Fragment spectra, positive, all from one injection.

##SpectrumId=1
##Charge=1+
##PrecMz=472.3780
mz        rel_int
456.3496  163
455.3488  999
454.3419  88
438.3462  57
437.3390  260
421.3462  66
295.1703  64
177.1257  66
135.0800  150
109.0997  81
Likely formula C30H46O3 ([M+NH4]+, ion C30H50NO3+). Retention time: 576 s.
Peak assignments: m/z 109.0997 C8H13+ | m/z 135.0800 C9H11O+ | m/z 177.1257 C12H17O+ | m/z 437.3390 C30H45O2+ (loss of H2O + NH3) | m/z 455.3488 C30H47O3+ (loss of NH3)

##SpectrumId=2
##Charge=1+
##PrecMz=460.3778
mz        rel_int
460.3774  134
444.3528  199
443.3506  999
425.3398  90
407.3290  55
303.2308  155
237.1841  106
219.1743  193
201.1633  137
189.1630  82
Ion formula C29H50NO3+; adduct and structure open. Retention time: 577 s.
Peak assignments: m/z 189.1630 C14H21+ | m/z 201.1633 C15H21+ | m/z 237.1841 C15H25O2+ | m/z 303.2308 C20H31O2+ | m/z 407.3290 C29H43O+ (loss of 2 H2O + NH3) | m/z 425.3398 C29H45O2+ (loss of H2O + NH3) | m/z 443.3506 C29H47O3+ (loss of NH3) | m/z 460.3774 C29H50NO3+ precursor

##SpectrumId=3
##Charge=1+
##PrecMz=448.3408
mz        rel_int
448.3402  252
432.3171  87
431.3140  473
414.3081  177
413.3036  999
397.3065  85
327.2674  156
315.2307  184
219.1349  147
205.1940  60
Ion formula C27H46NO4+; adduct and structure open. Retention time: 582 s.
Peak assignments: m/z 205.1940 C15H25+ | m/z 315.2307 C21H31O2+ | m/z 327.2674 C23H35O+ | m/z 413.3036 C27H41O3+ (loss of H2O + NH3) | m/z 431.3140 C27H43O4+ (loss of NH3) | m/z 448.3402 C27H46NO4+ precursor

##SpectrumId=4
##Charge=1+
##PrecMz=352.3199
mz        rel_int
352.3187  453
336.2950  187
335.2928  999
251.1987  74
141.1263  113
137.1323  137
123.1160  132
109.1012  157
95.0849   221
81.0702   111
Ion formula C22H42NO2+; adduct and structure open. Retention time: 582 s.
Peak assignments: m/z 81.0702 C6H9+ | m/z 95.0849 C7H11+ | m/z 109.1012 C8H13+ | m/z 123.1160 C9H15+ | m/z 137.1323 C10H17+ | m/z 141.1263 C9H17O+ | m/z 251.1987 C16H27O2+ | m/z 335.2928 C22H39O2+ (loss of NH3) | m/z 352.3187 C22H42NO2+ precursor

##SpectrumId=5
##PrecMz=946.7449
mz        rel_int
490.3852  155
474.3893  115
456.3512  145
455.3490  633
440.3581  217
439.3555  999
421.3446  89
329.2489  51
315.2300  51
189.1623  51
No annotation. Retention time: 586 s.

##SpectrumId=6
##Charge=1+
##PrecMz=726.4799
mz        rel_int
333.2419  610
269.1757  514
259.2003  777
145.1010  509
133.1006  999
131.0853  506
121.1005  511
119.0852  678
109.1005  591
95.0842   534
Ion formula C39H68NO11+; adduct and structure open. Retention time: 586 s.
Peak assignments: m/z 95.0842 C7H11+ | m/z 109.1005 C8H13+ | m/z 119.0852 C9H11+ | m/z 131.0853 C10H11+ | m/z 145.1010 C11H13+ | m/z 269.1757 C18H23NO+• | m/z 333.2419 C21H33O3+

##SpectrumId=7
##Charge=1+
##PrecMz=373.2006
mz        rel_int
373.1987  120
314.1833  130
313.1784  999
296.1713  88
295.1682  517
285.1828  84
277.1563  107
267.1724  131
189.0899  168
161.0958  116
Ion formula C22H29O5+; adduct and structure open. Retention time: 588 s.
Peak assignments: m/z 161.0958 C11H13O+ | m/z 189.0899 C12H13O2+ | m/z 267.1724 C19H23O+ | m/z 277.1563 C20H21O+ (loss of C2H8O4) | m/z 285.1828 C19H25O2+ (loss of C3H4O3) | m/z 295.1682 C20H23O2+ (loss of C2H6O3) | m/z 313.1784 C20H25O3+ (loss of C2H4O2) | m/z 373.1987 C22H29O5+ precursor

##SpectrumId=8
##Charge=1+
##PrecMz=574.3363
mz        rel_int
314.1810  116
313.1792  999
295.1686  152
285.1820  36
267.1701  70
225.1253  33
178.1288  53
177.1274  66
Likely formula C32H44O8 ([M+NH4]+, ion C32H48NO8+). Retention time: 589 s.
Peak assignments: m/z 295.1686 C20H23O2+ | m/z 313.1792 C20H25O3+

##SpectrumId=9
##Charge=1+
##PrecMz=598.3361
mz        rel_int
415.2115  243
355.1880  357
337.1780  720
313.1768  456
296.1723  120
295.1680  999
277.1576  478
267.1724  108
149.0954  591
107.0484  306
Likely formula C34H44O8 ([M+NH4]+, ion C34H48NO8+). Class: Prenol lipids. Retention time: 590 s.
Peak assignments: m/z 107.0484 C7H7O+ | m/z 149.0954 C10H13O+ | m/z 267.1724 C19H23O+ | m/z 277.1576 C20H21O+ | m/z 295.1680 C20H23O2+ | m/z 313.1768 C20H25O3+ | m/z 337.1780 C22H25O3+ | m/z 355.1880 C22H27O4+

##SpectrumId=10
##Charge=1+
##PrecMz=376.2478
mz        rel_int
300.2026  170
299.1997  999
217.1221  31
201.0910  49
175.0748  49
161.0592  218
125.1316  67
Likely formula C22H30O4 ([M+NH4]+, ion C22H34NO4+). Retention time: 595 s.
Possible structures for C22H30O4 [M+NH4]+ (probability): CC(=O)OC1CC2C(C)C3=CC(=O)OC3=CC2C2(C)CCCC(C)(C)C12 (0.12) | not listed (0.88)
Peak assignments: m/z 125.1316 C9H17+ | m/z 161.0592 C10H9O2+ | m/z 175.0748 C11H11O2+ | m/z 299.1997 C20H27O2+ (loss of C2H7NO2)

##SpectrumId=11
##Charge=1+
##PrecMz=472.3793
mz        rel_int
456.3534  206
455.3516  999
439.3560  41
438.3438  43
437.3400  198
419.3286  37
Likely formula C30H46O3 ([M+NH4]+, ion C30H50NO3+). Retention time: 599 s.
Peak assignments: m/z 437.3400 C30H45O2+ (loss of H2O + NH3) | m/z 455.3516 C30H47O3+ (loss of NH3)

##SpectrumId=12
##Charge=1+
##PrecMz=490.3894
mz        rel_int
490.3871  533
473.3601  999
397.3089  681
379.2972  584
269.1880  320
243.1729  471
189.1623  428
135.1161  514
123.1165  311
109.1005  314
Likely formula C30H48O4 ([M+NH4]+, ion C30H52NO4+). Retention time: 599 s.
Peak assignments: m/z 109.1005 C8H13+ | m/z 123.1165 C9H15+ | m/z 135.1161 C10H15+ | m/z 189.1623 C14H21+ | m/z 243.1729 C17H23O+ | m/z 269.1880 C19H25O+ | m/z 379.2972 C27H39O+ | m/z 397.3089 C27H41O2+ (loss of C3H11NO2) | m/z 473.3601 C30H49O4+ (loss of NH3) | m/z 490.3871 C30H52NO4+ precursor

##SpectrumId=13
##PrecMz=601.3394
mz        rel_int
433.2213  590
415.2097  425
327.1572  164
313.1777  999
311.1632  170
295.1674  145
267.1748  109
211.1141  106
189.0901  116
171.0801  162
Not annotated. Retention time: 606 s.

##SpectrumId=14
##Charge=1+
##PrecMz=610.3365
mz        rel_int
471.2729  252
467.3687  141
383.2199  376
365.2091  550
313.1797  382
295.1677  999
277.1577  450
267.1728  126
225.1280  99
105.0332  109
Ion formula C35H48NO8+; adduct and structure open. Class: Prenol lipids. Retention time: 608 s.
Peak assignments: m/z 105.0332 C7H5O+ | m/z 267.1728 C19H23O+ | m/z 277.1577 C20H21O+ | m/z 295.1677 C20H23O2+ | m/z 313.1797 C23H23N+• | m/z 365.2091 C24H29O3+ | m/z 383.2199 C24H31O4+ | m/z 471.2729 C28H39O6+

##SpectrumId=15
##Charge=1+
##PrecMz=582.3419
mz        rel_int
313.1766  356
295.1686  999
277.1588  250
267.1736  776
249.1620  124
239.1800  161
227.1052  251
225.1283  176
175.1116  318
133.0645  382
Likely formula C34H44O7 ([M+NH4]+, ion C34H48NO7+). Retention time: 611 s.
Peak assignments: m/z 133.0645 C9H9O+ | m/z 175.1116 C12H15O+ | m/z 227.1052 C15H15O2+ | m/z 249.1620 C19H21+ | m/z 267.1736 C19H23O+ | m/z 295.1686 C20H23O2+ | m/z 313.1766 C20H25O3+

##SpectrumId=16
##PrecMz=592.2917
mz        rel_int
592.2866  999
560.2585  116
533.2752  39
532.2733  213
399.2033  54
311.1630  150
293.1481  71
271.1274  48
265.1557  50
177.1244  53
No confident match or formula. Retention time: 617 s.

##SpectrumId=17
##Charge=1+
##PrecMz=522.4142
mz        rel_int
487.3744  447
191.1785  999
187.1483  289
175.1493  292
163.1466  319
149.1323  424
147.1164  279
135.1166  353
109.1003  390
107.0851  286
Likely formula C31H52O5 ([M+NH4]+, ion C31H56NO5+). Retention time: 625 s.
Peak assignments: m/z 107.0851 C8H11+ | m/z 109.1003 C8H13+ | m/z 135.1166 C10H15+ | m/z 147.1164 C11H15+ | m/z 149.1323 C11H17+ | m/z 163.1466 C12H19+ | m/z 191.1785 C14H23+ | m/z 487.3744 C31H51O4+ (loss of H2O + NH3)

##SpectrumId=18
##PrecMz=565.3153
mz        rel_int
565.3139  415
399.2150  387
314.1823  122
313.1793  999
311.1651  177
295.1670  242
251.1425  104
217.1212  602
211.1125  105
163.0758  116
Unassigned. Retention time: 630 s.

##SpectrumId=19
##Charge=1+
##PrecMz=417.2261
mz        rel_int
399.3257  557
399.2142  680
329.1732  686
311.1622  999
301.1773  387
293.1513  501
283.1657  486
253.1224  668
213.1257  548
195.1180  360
Ion formula C24H33O6+; adduct and structure open. Retention time: 631 s.
Peak assignments: m/z 213.1257 C15H17O+ | m/z 301.1773 C19H25O3+ | m/z 311.1622 C20H23O3+ | m/z 329.1732 C20H25O4+ (loss of C4H8O2) | m/z 399.2142 C24H31O5+ (loss of H2O)

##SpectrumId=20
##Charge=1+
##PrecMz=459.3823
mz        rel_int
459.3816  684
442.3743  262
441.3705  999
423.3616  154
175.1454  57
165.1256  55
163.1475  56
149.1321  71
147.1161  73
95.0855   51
Likely formula C30H50O3 ([M+H]+, ion C30H51O3+). Retention time: 633 s.
Peak assignments: m/z 95.0855 C7H11+ | m/z 147.1161 C11H15+ | m/z 149.1321 C11H17+ | m/z 163.1475 C12H19+ | m/z 165.1256 C11H17O+ | m/z 423.3616 C30H47O+ (loss of 2 H2O) | m/z 441.3705 C30H49O2+ (loss of H2O) | m/z 459.3816 C30H51O3+ precursor

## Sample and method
Sample origin: Euphorbia amygdaloides
Mass spectrometer: Maxis II q-TOF
Preparation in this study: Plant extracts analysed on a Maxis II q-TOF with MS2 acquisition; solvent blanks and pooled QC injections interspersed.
Project: Various plant parts
Keywords: Euphorbia, LC-MS
MassIVE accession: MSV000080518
